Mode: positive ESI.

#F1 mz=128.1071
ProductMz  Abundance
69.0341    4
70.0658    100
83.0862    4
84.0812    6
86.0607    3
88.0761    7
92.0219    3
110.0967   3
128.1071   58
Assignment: Composition C7H14NO+; not identified further. (p = 0.99). Eluted at 1468 s.
Assigned peaks: 128.1071 C7H14NO+ precursor | 88.0761 C4H10NO+ loss of C3H4 | 84.0812 C5H10N+ loss of C2H4O | 83.0862 C6H11+ loss of CH3NO | 70.0658 C4H8N+ loss of C3H6O

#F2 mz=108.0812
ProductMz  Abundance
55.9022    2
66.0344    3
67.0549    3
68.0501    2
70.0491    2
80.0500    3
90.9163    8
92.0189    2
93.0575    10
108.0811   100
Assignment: Composition C7H10N+; not identified further. (p = 0.99). Eluted at 1467 s.
Assigned peaks: 108.0811 C7H10N+ precursor | 93.0575 C6H7N+• | 80.0500 C5H6N+ loss of C2H4 | 68.0501 C4H6N+ loss of C3H4 | 67.0549 C5H7+ loss of C2H3N | 66.0344 C4H4N+ loss of C3H6

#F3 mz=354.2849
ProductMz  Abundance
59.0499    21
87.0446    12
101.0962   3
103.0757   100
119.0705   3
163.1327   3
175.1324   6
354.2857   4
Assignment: Likely formula C17H36O6 ([M+NH4]+, ion C17H40NO6+). Likely class: Organooxygen compounds. (p = 0.95). Eluted at 1462 s.
Assigned peaks: 354.2857 C17H40NO6+ precursor | 103.0757 C5H11O2+ | 87.0446 C4H7O2+ | 59.0499 C3H7O+
Possible structures for C17H36O6 [M+NH4]+ (probability): CCCCOCCOCCOCOCCOCCOCCCC: 0.25 | other: 0.75

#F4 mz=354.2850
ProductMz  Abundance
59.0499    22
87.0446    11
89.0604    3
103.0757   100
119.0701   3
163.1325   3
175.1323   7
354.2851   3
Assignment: Likely formula C17H36O6 ([M+NH4]+, ion C17H40NO6+). (p = 0.95). Eluted at 1470 s.
Assigned peaks: 354.2851 C17H40NO6+ precursor | 103.0757 C5H11O2+ | 87.0446 C4H7O2+ | 59.0499 C3H7O+
Possible structures for C17H36O6 [M+NH4]+ (probability): CCCCOCCOCCOCOCCOCCOCCCC: 0.25 | other: 0.75

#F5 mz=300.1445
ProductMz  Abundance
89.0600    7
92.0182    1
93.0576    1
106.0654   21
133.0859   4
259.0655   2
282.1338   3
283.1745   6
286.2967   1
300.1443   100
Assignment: Formula C14H21NO6 ([M+H]+), rings plus double bonds: 5. No structure assigned. Eluted at 1462 s.
Assigned peaks: 300.1443 C14H22NO6+ precursor | 282.1338 C14H20NO5+ loss of H2O | 133.0859 C6H13O3+ | 106.0654 C7H8N+ | 89.0600 C4H9O2+

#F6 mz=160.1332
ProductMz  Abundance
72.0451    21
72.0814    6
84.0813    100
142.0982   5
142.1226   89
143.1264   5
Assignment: Composition C8H18NO2+; not identified further. (p = 1.00). Eluted at 1469 s.
Assigned peaks: 142.1226 C8H16NO+ loss of H2O | 84.0813 C5H10N+ loss of C3H8O2 | 72.0814 C4H10N+ loss of C4H8O2 | 72.0451 C3H6NO+ loss of C5H12O

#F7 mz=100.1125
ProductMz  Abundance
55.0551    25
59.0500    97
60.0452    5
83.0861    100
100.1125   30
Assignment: Composition C6H14N+; not identified further. (p = 0.97). Eluted at 1464 s.
Assigned peaks: 100.1125 C6H14N+ precursor | 83.0861 C6H11+ loss of NH3 | 55.0551 C4H7+ loss of C2H7N

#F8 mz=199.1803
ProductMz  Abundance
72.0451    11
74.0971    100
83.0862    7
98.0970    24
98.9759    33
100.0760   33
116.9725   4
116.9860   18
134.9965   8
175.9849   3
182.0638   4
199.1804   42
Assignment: Likely formula C11H22N2O ([M+H]+, ion C11H23N2O+). (p = 0.97). Eluted at 1471 s.
Assigned peaks: 199.1804 C11H23N2O+ precursor | 100.0760 C5H10NO+ loss of C6H13N | 98.0970 C6H12N+ | 83.0862 C6H11+ | 74.0971 C4H12N+ | 72.0451 C3H6NO+
Possible structures for C11H22N2O [M+H]+ (probability): 3-cyclohexyl-1,1-diethylurea, CCN(CC)C(=O)NC1CCCCC1: 0.14 | other: 0.86

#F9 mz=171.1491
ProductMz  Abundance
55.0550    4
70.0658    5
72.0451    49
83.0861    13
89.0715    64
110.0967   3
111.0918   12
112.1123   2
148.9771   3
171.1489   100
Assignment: Likely formula C9H18N2O ([M+H]+, ion C9H19N2O+). (p = 0.92). Eluted at 1465 s.
Assigned peaks: 171.1489 C9H19N2O+ precursor | 111.0918 C6H11N2+ loss of C3H8O | 110.0967 C7H12N+ loss of C2H7NO | 89.0715 C3H9N2O+ loss of C6H10 | 83.0861 C6H11+ loss of C3H8N2O | 72.0451 C3H6NO+ loss of C6H13N | 70.0658 C4H8N+ | 55.0550 C4H7+
Possible structures for C9H18N2O [M+H]+ (probability): 3-Cyclohexyl-1,1-dimethylurea, CN(C)C(=O)NC1CCCCC1: 0.28 | other: 0.72

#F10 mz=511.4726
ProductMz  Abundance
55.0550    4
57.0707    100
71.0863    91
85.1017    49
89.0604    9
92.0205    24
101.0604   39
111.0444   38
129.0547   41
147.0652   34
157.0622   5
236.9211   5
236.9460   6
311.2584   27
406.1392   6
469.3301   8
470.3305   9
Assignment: Composition C32H63O4+; not identified further. Likely class: Fatty Acyls. (p = 0.99). Eluted at 1464 s.
Assigned peaks: 311.2584 C19H35O3+ | 147.0652 C6H11O4+ | 129.0547 C6H9O3+ | 111.0444 C6H7O2+ | 101.0604 C5H9O2+ | 85.1017 C6H13+ | 71.0863 C5H11+ | 57.0707 C4H9+ | 55.0550 C4H7+

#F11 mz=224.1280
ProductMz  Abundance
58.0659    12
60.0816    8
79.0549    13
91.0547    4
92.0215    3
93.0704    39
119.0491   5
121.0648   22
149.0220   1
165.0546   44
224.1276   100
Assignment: Composition C12H18NO3+; not identified further. (p = 1.00). Eluted at 1469 s.
Assigned peaks: 224.1276 C12H18NO3+ precursor | 165.0546 C9H9O3+ loss of C3H9N | 121.0648 C8H9O+ | 119.0491 C8H7O+ | 93.0704 C7H9+ | 91.0547 C7H7+ | 79.0549 C6H7+ | 60.0816 C3H10N+ | 58.0659 C3H8N+
Possible structures for C12H18NO3 [M]+ (probability): tyrosine betaine, C[N+](C)(C)C(Cc1ccc(O)cc1)C(=O)O: 0.10 | C[N+](C)(C)CC(OC(=O)O)c1ccccc1 (in silico): 0.05 | other: 0.85

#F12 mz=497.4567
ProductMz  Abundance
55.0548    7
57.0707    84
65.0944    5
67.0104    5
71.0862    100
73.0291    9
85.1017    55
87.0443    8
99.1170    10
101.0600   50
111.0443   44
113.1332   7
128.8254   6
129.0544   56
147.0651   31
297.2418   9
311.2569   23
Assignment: Composition C31H61O4+; not identified further. (p = 0.99). Eluted at 1463 s.
Assigned peaks: 147.0651 C6H11O4+ | 129.0544 C6H9O3+ | 113.1332 C8H17+ | 111.0443 C6H7O2+ | 101.0600 C5H9O2+ | 99.1170 C7H15+ | 87.0443 C4H7O2+ | 85.1017 C6H13+ | 73.0291 C3H5O2+ | 71.0862 C5H11+ | 57.0707 C4H9+ | 55.0548 C4H7+

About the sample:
MS platform: Q-Exactive MS
Study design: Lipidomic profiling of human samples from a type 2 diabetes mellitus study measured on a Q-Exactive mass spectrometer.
Sample metadata: run type: pooled QC
Data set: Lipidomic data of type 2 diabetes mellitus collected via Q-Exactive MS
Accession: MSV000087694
